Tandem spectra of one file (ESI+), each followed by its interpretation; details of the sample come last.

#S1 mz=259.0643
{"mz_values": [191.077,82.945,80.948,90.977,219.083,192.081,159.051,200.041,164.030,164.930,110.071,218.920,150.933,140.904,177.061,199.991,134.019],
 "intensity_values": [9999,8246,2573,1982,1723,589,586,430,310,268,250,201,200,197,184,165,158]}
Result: Unassigned. tR 27 s.

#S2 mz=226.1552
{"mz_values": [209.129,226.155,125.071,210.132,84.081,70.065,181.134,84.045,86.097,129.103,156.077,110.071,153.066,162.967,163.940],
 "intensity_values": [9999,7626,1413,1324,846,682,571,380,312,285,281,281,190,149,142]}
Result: Likely formula C11H19N3O2 ([M+H]+, ion C11H20N3O2+). Class: Carboxylic acids and derivatives. (p = 0.97). tR 41 s.
Assigned peaks: 70.065: C4H8N+ loss of C7H12N2O2 | 84.081: C5H10N+ loss of C6H10N2O2 | 125.071: C6H9N2O+ loss of C5H11NO | 181.134: C10H17N2O+ loss of CH3NO | 209.129: C11H17N2O2+ loss of NH3 | 226.155: precursor
Structure candidates for C11H19N3O2 [M+H]+, most likely first: 40% NCCCCC1NC(=O)C2CCCN2C1=O | 60% other

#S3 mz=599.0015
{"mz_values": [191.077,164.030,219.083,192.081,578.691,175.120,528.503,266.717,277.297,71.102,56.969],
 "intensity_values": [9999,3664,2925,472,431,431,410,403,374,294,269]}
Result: No confident match or formula. tR 28 s.

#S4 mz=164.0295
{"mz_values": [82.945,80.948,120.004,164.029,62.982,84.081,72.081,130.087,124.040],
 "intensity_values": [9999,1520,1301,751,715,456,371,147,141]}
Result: No annotation. tR 30 s.

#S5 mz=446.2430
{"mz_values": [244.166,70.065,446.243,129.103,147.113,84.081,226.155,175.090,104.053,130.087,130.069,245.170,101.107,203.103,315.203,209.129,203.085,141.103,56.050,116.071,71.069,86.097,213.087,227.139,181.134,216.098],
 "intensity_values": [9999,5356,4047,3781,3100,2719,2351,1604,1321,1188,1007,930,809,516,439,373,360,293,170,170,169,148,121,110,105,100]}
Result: Likely formula C19H35N5O5S ([M+H]+, ion C19H36N5O5S+). Class: Polypeptides. (p = 0.99). tR 36 s.
Assigned peaks: 70.065: C4H8N+ | 84.081: C5H10N+ | 101.107: C5H13N2+ | 104.053: C4H10NS+ | 129.103: C6H13N2O+ | 130.069: C6H12NS+ | 130.087: C6H12NO2+ | 147.113: C6H15N2O2+ | 175.090: C7H15N2OS+ | 203.103: C8H15N2O4+ | 226.155: C11H20N3O2+ | 244.166: C11H22N3O3+ | 315.203: C14H27N4O4+ loss of C5H9NOS | 446.243: precursor
Structure candidates for C19H35N5O5S [M+H]+, most likely first: 23% CSCCC(N)C(=O)NC(C)C(=O)N1CCCC1C(=O)NC(CCCCN)C(=O)O (in silico) | 77% other

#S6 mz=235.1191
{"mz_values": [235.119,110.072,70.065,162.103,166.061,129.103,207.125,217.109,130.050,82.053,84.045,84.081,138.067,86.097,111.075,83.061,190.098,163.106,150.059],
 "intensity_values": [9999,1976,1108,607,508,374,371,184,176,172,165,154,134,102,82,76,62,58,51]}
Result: Cyclo(his-pro), C11H14N4O2, [M+H]+, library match (level 2). SMILES N12CCCC1C(=O)NC(Cc1cnc[nH]1)C2=O. Belongs to Carboxylic acids and derivatives. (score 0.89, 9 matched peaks). tR 42 s.
Assigned peaks: 70.065: C4H8N+ loss of C7H7N3O2 | 110.072: C5H8N3+ loss of C6H7NO2 | 138.067: C6H8N3O+ loss of C5H7NO | 162.103: C9H12N3+ loss of C2H3NO2 | 166.061: C7H8N3O2+ loss of C4H7N | 190.098: C10H12N3O+ loss of CH3NO | 207.125: C10H15N4O+ loss of CO | 217.109: C11H13N4O+ loss of H2O | 235.119: precursor

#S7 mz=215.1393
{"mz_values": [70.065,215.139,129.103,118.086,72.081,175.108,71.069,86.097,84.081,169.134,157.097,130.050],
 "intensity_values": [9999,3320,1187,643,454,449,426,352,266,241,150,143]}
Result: Ion formula C10H19N2O3+; adduct and structure open. Class: Carboxylic acids and derivatives. (p = 1.00). tR 46 s.
Assigned peaks: 70.065: C4H8N+ loss of C6H11NO3 | 72.081: C4H10N+ loss of C6H9NO3 | 118.086: C5H12NO2+ loss of C5H7NO | 129.103: C6H13N2O+ loss of C4H6O2 | 175.108: C7H15N2O3+ loss of C3H4 | 215.139: precursor

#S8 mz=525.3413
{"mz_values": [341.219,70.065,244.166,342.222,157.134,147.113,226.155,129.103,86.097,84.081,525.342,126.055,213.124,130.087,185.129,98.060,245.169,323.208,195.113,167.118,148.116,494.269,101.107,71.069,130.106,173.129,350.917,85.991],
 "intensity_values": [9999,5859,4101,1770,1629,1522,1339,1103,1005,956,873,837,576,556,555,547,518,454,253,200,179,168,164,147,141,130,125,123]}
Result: Likely formula C25H44N6O6 ([M+H]+, ion C25H45N6O6+). Class: Polypeptides. (p = 0.97). tR 47 s.
Assigned peaks: 70.065: C4H8N+ | 84.081: C5H10N+ | 86.097: C5H12N+ | 98.060: C5H8NO+ | 126.055: C6H8NO2+ | 129.103: C6H13N2O+ | 130.087: C6H12NO2+ | 147.113: C6H15N2O2+ | 157.134: C8H17N2O+ | 185.129: C9H17N2O2+ | 213.124: C10H17N2O3+ | 226.155: C11H20N3O2+ | 244.166: C11H22N3O3+ | 323.208: C16H27N4O3+ | 341.219: C16H29N4O4+ loss of C9H16N2O2 | 525.342: precursor
Structure candidates for C25H44N6O6 [M+H]+, most likely first: 15% CCC(C)C(NC(=O)C(C)N)C(=O)N1CCCC1C(=O)N1CCCC1C(=O)NC(CCCCN)C(=O)O (in silico) | 9% CC(C)CC(NC(=O)C(C)N)C(=O)N1CCCC1C(=O)N1CCCC1C(=O)NC(CCCCN)C(=O)O (in silico) | 76% other

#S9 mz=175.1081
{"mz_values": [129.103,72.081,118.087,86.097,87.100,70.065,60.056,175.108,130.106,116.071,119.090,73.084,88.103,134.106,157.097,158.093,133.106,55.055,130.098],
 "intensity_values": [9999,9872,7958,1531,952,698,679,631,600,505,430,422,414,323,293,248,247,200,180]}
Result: Gly-Val, C7H14N2O3, [M+H]+, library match (level 2). SMILES CC(C)C(NC(=O)CN)C(=O)O. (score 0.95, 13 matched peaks). tR 41 s.
Assigned peaks: 55.055: C4H7+ loss of C3H8N2O3 | 70.065: C4H8N+ loss of C3H7NO3 | 72.081: C4H10N+ valine immonium | 86.097: C5H12N+ loss of C2H3NO3 | 116.071: C5H10NO2+ (piece *NC(C(=O)O)C(C)C) | 118.087: C5H12NO2+ (piece *NC(C(=O)O)C(C)C) | 129.103: C6H13N2O+ loss of CH2O2 | 157.097: C7H13N2O2+ loss of H2O | 175.108: precursor

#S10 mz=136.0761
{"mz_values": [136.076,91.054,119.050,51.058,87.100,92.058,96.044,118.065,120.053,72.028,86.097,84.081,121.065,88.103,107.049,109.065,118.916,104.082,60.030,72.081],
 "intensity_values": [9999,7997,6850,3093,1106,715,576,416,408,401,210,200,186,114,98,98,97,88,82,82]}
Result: Ion formula C8H10NO+; adduct and structure open. May be an in-source fragment. (p = 1.00). tR 42 s.
Assigned peaks: 91.054: C7H7+ loss of CH3NO | 96.044: C5H6NO+ loss of C3H4 | 118.065: C8H8N+ loss of H2O | 119.050: C8H7O+ loss of NH3 | 136.076: precursor

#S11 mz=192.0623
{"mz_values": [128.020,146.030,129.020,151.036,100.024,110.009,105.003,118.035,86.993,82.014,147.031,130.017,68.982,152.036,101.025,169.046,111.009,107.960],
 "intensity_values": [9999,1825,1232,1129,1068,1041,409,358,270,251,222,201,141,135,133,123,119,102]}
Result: No confident match or formula. tR 23 s.

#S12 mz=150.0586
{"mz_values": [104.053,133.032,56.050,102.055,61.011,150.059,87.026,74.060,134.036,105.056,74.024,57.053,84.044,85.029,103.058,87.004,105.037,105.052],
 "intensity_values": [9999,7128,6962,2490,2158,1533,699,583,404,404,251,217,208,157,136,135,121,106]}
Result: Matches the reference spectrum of Methionine. Formula C5H11NO2S, ion [M+H]+, structure CSCCC(N)C(=O)O. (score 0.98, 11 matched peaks). tR 37 s.
Assigned peaks: 56.050: C3H6N+ loss of C2H6O2S | 61.011: C2H5S+ loss of C3H7NO2 | 74.024: C2H4NO2+ loss of C3H8S | 74.060: C3H8NO+ loss of C2H4OS | 84.044: C4H6NO+ loss of CH6OS | 85.029: C4H5O2+ loss of CH7NS | 87.026: C4H7S+ loss of CH5NO2 | 102.055: C4H8NO2+ loss of CH4S | 104.053: C4H10NS+ loss of CH2O2 | 105.037: C4H9OS+ loss of CH3NO | 133.032: C5H9O2S+ loss of NH3 | 150.059: precursor

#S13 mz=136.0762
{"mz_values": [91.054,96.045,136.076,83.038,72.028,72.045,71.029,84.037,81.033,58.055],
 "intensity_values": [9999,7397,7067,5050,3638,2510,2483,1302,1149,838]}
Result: Ion formula C8H10NO+; adduct and structure open. (p = 0.99). tR 19 s.
Assigned peaks: 72.045: C3H6NO+ loss of C5H4 | 81.033: C5H5O+ loss of C3H5N | 91.054: C7H7+ loss of CH3NO | 96.045: C5H6NO+ loss of C3H4 | 136.076: precursor

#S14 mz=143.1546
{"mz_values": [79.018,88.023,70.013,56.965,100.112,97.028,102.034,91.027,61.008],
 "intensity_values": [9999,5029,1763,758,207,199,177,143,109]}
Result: Unknown. tR 5 s.

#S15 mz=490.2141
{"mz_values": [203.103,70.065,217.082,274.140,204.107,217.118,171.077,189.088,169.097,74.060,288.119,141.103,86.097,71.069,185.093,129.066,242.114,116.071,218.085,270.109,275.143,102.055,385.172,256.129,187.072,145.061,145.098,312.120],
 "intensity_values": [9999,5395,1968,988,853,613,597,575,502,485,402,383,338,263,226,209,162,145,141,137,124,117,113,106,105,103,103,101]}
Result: Likely formula C19H31N5O10 ([M+H]+, ion C19H32N5O10+). Class: Polypeptides. (p = 0.99). tR 41 s.
Assigned peaks: 70.065: C4H8N+ | 74.060: C3H8NO+ | 169.097: C8H13N2O2+ | 171.077: C7H11N2O3+ | 189.088: C7H13N2O4+ | 203.103: C8H15N2O4+ | 217.082: C8H13N2O5+ | 217.118: C9H17N2O4+ | 274.140: C11H20N3O5+ | 288.119: C11H18N3O6+

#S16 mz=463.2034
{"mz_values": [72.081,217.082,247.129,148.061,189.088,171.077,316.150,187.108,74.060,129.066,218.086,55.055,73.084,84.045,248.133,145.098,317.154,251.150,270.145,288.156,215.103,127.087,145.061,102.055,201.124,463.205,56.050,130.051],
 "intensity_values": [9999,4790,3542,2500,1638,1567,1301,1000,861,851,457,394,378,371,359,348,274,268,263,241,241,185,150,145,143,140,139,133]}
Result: Likely formula C18H30N4O10 ([M+H]+, ion C18H31N4O10+). Class: Polypeptides. (p = 1.00). tR 50 s.
Assigned peaks: 72.081: C4H10N+ | 74.060: C3H8NO+ | 129.066: C5H9N2O2+ | 148.061: C5H10NO4+ | 171.077: C7H11N2O3+ | 187.108: C8H15N2O3+ | 189.088: C7H13N2O4+ | 217.082: C8H13N2O5+ | 247.129: C10H19N2O5+ | 316.150: C13H22N3O6+ loss of C5H9NO4 | 463.205: precursor
Structure candidates for C18H30N4O10 [M+H]+, most likely first: 21% CC(C)C(NC(=O)C(CC(=O)O)NC(=O)C(N)C(C)O)C(=O)NC(CCC(=O)O)C(=O)O (in silico) | 79% other

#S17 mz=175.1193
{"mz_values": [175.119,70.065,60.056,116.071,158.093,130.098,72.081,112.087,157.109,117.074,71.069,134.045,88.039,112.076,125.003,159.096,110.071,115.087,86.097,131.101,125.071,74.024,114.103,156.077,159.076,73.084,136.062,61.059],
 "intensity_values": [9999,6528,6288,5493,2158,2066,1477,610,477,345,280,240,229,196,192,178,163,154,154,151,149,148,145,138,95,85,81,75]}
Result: Level 2: Arginine | C6H14N4O2 | [M+H]+ | NC(=N)NCCCC(N)C(=O)O. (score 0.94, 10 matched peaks). tR 37 s.
Assigned peaks: 70.065: C4H8N+ loss of C2H7N3O2 | 72.081: C4H10N+ loss of C2H5N3O2 | 112.087: C5H10N3+ loss of CH5NO2 | 114.103: C5H12N3+ loss of CH3NO2 | 115.087: C5H11N2O+ loss of CH4N2O | 116.071: C5H10NO2+ (piece *CCCC(N)C(=O)O) | 130.098: C5H12N3O+ loss of CH3NO | 157.109: C6H13N4O+ loss of H2O | 158.093: C6H12N3O2+ loss of NH3 | 175.119: precursor

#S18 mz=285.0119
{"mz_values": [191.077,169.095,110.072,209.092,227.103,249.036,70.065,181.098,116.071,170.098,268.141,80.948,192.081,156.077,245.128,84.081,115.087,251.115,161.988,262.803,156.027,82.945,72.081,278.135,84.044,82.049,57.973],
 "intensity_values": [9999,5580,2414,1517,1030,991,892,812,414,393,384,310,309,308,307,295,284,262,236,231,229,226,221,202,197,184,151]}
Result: No confident match or formula. tR 32 s.

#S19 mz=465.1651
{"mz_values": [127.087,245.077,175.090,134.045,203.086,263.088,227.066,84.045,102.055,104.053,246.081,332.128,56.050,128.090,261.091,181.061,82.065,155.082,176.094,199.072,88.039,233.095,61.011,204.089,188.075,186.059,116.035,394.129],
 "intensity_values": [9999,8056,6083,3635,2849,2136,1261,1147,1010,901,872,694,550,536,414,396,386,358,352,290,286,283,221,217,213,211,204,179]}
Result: Likely formula C17H28N4O9S ([M+H]+, ion C17H29N4O9S+). Class: Polypeptides. (p = 0.97). tR 52 s.
Assigned peaks: 56.050: C3H6N+ | 84.045: C4H6NO+ | 102.055: C4H8NO2+ | 104.053: C4H10NS+ | 127.087: C6H11N2O+ | 134.045: C4H8NO4+ | 175.090: C7H15N2OS+ | 227.066: C9H11N2O5+ | 245.077: C9H13N2O6+ | 261.091: C10H17N2O4S+ | 263.088: C9H15N2O7+ | 332.128: C13H22N3O5S+ loss of C4H7NO4
Structure candidates for C17H28N4O9S [M+H]+, most likely first: 18% CSCCC(NC(=O)C(C)N)C(=O)NC(CCC(=O)O)C(=O)NC(CC(=O)O)C(=O)O (in silico) | 82% other

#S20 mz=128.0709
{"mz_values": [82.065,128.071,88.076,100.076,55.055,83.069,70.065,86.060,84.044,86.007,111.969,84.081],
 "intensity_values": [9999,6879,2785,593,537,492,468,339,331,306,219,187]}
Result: Likely formula C6H9NO2 ([M+H]+, ion C6H10NO2+). Class: Carboxylic acids and derivatives. (p = 0.82). tR 4 s.
Assigned peaks: 55.055: C4H7+ loss of C2H3NO2 | 70.065: C4H8N+ loss of C2H2O2 | 82.065: C5H8N+ loss of CH2O2 | 100.076: C5H10NO+ loss of CO | 128.071: precursor
Structure candidates for C6H9NO2 [M+H]+, most likely first: 7% 2,3,4,5-tetrahydropyridine-2-carboxylic acid, O=C(O)C1CCCC=N1 | 6% 4-methyl-2,3-dihydro-1H-pyrrole-2-carboxylic acid, CC1=CNC(C(=O)O)C1 | 87% other

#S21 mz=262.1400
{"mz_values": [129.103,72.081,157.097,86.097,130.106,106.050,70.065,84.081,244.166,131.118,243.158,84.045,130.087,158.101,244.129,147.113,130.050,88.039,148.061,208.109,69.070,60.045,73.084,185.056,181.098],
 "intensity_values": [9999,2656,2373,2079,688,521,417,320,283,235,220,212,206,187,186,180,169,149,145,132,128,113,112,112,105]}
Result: Likely formula C10H19N3O5 ([M+H]+, ion C10H20N3O5+). (p = 0.99). tR 35 s.
Assigned peaks: 70.065: C4H8N+ loss of C6H12N2O5 | 72.081: C4H10N+ loss of C6H10N2O5 | 86.097: C5H12N+ loss of C5H8N2O5 | 106.050: C3H8NO3+ loss of C7H12N2O2 | 129.103: C6H13N2O+ loss of C4H7NO4 | 157.097: C7H13N2O2+ loss of C3H7NO3

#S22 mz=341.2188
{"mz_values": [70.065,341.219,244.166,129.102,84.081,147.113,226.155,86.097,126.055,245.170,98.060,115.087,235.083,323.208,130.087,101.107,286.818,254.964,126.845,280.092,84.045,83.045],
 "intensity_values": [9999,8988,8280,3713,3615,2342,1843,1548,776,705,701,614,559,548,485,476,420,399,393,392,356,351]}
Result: Neutral formula C16H28N4O4 ([M+H]+); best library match prolylprolyllysine, SMILES NCCCCC(NC(=O)C1CCCN1C(=O)C1CCCN1)C(=O)O. Belongs to Organic Polymers > Polypeptides. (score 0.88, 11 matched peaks). tR 49 s.
Assigned peaks: 70.065: C4H8N+ pyrrolinium (proline/pyrrolidine immonium) | 84.081: C5H10N+ | 98.060: C5H8NO+ (piece *C(=O)C1CCCN1) | 101.107: C5H13N2+ | 126.055: C6H8NO2+ | 129.102: C6H13N2O+ | 130.087: C6H12NO2+ (piece *C(CCCCN)C(=O)O) | 147.113: C6H15N2O2+ (piece *NC(CCCCN)C(=O)O) | 226.155: C11H20N3O2+ loss of C5H9NO2 | 244.166: C11H22N3O3+ (piece *N1CCCC1C(=O)NC(CCCCN)C(=O)O) | 323.208: C16H27N4O3+ loss of H2O | 341.219: precursor

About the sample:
Organism: Staphylococcus aureus
Mass spectrometer: Q Exactive
Study design: Exometabolomics of Staphylococcus aureus USA300 grown in two media, RPMI with 10% LB and cation-adjusted Mueller-Hinton broth.
Preparation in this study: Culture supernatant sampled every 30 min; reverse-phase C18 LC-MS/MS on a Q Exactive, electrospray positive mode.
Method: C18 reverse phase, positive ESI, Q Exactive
Time: 150 min
Material: culture supernatant
Strain: USA300
Medium: cation-adjusted Mueller-Hinton broth
Title: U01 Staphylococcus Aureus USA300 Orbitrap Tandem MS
